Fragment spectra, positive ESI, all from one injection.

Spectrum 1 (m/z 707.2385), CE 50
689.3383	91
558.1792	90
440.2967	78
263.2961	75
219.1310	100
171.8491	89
Not annotated. Retention 2.1 min.

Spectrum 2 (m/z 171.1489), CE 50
171.1505	43	C9H19N2O+ (precursor)
89.0709	64	C3H9N2O+ (loss of C6H10)
72.0443	89	C3H6NO+ (loss of C6H13N)
70.9170	22
55.0543	57	C4H7+
46.0651	100	C2H8N+
Likely formula C9H18N2O ([M+H]+, ion C9H19N2O+). Class: Organic carbonic acids and derivatives. Estimated probability 0.99. Retention 2.1 min.
Possible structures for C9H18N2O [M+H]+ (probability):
  3-Cyclohexyl-1,1-dimethylurea, CN(C)C(=O)NC1CCCCC1 (0.19)
  something else (0.81)

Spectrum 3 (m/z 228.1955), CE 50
132.8854	44
109.1016	46	C8H13+
95.0855	91	C7H11+
81.0701	86	C6H9+
78.1131	39
67.0544	100	C5H7+
62.0334	41
60.0806	74	C3H10N+
55.0541	67	C4H7+
Ion formula C13H26NO2+; adduct and structure open. Estimated probability 1.00. Retention 2.1 min.

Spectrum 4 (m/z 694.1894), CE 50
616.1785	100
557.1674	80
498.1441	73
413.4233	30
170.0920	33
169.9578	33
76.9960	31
Unassigned. Retention 2.1 min.

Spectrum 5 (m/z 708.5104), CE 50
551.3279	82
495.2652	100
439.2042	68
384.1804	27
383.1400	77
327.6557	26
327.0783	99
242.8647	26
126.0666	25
No confident match or formula. Retention 2.1 min.

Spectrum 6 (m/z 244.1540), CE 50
185.0797	12	C9H13O4+ (loss of C3H9N)
181.9528	7
179.7831	9
85.0283	100	C4H5O2+
73.0825	8
Ion formula C12H22NO4+; adduct and structure open. Estimated probability 0.99. Retention 2.1 min.

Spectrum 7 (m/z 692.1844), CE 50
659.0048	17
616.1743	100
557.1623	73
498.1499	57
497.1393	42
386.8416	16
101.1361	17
Unassigned. Retention 2.1 min.

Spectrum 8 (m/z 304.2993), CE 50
304.2995	58	C21H38N+ (precursor)
212.2373	24	C14H30N+ (loss of C7H8)
91.0541	100	C7H7+
58.0651	38	C3H8N+
Ion formula C21H38N+; adduct and structure open. Class: Benzene and substituted derivatives. Estimated probability 1.00. Retention 2.1 min.

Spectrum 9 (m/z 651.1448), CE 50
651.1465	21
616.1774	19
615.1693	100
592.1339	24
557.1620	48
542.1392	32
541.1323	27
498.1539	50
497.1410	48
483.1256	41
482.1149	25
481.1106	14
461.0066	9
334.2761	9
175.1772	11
No confident match or formula. Retention 2.1 min.

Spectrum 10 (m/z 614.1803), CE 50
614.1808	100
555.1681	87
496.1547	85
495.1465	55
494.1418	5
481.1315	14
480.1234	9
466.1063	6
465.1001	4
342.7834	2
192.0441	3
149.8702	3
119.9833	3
Unknown. Retention 2.1 min.

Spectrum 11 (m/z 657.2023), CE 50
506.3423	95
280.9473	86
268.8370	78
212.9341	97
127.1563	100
Not annotated. Retention 2.1 min.

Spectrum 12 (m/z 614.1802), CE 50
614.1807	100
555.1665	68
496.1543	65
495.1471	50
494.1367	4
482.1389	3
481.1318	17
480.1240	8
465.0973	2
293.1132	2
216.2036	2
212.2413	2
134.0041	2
Unknown. Retention 2.1 min.

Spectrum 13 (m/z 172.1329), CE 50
109.1015	65	C8H13+ (loss of CH5NO2)
67.0543	100	C5H7+
61.8863	23
50.0230	18
Likely formula C9H17NO2 ([M+H]+, ion C9H18NO2+). Estimated probability 0.91. Retention 2.1 min.
Possible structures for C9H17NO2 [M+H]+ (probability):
  1-Amino-4-ethylcyclohexanecarboxylic acid, CCC1CCC(N)(C(=O)O)CC1 (0.15)
  something else (0.85)

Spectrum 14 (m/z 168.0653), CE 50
168.0655	18	C8H10NO3+ (precursor)
150.0549	100	C8H8NO2+ (loss of H2O)
122.0601	13	C7H8NO+ (loss of CH2O2)
106.0656	3
94.0651	17	C6H8N+ (loss of C2H2O3)
67.0543	6	C5H7+
Likely formula C8H9NO3 ([M+H]+, ion C8H10NO3+). Class: Pyridines and derivatives. Estimated probability 1.00. Retention 2.1 min.
Possible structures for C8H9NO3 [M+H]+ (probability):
  Pyridoxal, Cc1ncc(CO)c(C=O)c1O (0.15)
  something else (0.85)

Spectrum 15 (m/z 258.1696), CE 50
258.1710	27	C13H24NO4+ (precursor)
123.1167	16	C9H15+
84.0809	9	C5H10N+
81.0698	13	C6H9+
58.0651	100	C3H8N+
Likely formula C13H23NO4 ([M+H]+, ion C13H24NO4+). Estimated probability 0.99. Retention 2.1 min.
Possible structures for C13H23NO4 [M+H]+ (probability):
  4-oxo-4-(2,2,6,6-tetramethylpiperidin-4-yl)oxybutanoic acid, CC1(C)CC(OC(=O)CCC(=O)O)CC(C)(C)N1 (0.39)
  COC(=O)CC(=O)OC1CC(C)(C)NC(C)(C)C1 (0.07)
  something else (0.54)

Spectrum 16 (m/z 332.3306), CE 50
332.3309	61	C23H42N+ (precursor)
240.2684	25	C16H34N+ (loss of C7H8)
91.0541	100	C7H7+
58.0651	38	C3H8N+
[M]+ of C23H42N: Benzyl-dimethyl-tetradecylammonium, CCCCCCCCCCCCCC[N+](C)(C)Cc1ccccc1, or an isomer much like it. Class: Benzene and substituted derivatives. Estimated probability 0.97. Retention 2.1 min.
Possible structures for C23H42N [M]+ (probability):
  Benzyl-dimethyl-tetradecylammonium, CCCCCCCCCCCCCC[N+](C)(C)Cc1ccccc1 (0.97)
  something else (0.03)

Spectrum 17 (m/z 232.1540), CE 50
232.1546	10	C11H22NO4+ (precursor)
173.0805	14	C8H13O4+ (loss of C3H9N)
85.0283	100	C4H5O2+
69.0282	6
60.0807	6	C3H10N+
Ion formula C11H22NO4+; adduct and structure open. Class: Fatty Acyls. Estimated probability 1.00. Retention 2.1 min.

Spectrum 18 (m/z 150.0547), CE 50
150.0547	100	C8H8NO2+ (precursor)
122.0601	24	C7H8NO+ (loss of CO)
106.0652	12	C7H8N+ (loss of CO2)
94.0649	40	C6H8N+ (loss of C2O2)
79.0546	6	C6H7+ (loss of C2HNO2)
67.0542	33	C5H7+ (loss of C3HNO2)
Ion formula C8H8NO2+; adduct and structure open. Class: Pyridines and derivatives. Estimated probability 1.00. Retention 2.1 min.

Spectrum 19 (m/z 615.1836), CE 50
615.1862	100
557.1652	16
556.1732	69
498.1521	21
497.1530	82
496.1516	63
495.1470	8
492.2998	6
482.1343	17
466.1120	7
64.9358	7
Not annotated. Retention 2.1 min.

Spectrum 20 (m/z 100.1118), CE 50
100.1120	100	C6H14N+ (precursor)
83.0857	39	C6H11+ (loss of NH3)
55.0544	38	C4H7+ (loss of C2H7N)
Ion formula C6H14N+; adduct and structure open. Estimated probability 1.00. Retention 2.1 min.

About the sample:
Organism or sample type: Homo sapiens (uninfected)
Instrument: Thermo Orbitrap Exploris 240
Sample: health: uninfected; time: 12 h; treatment: vehicle (DMSO); material: red blood cells; chromatography: HILIC; Atlantis Premier BEH Z-HILIC (100 x 2.1mm, 1.7um)
Data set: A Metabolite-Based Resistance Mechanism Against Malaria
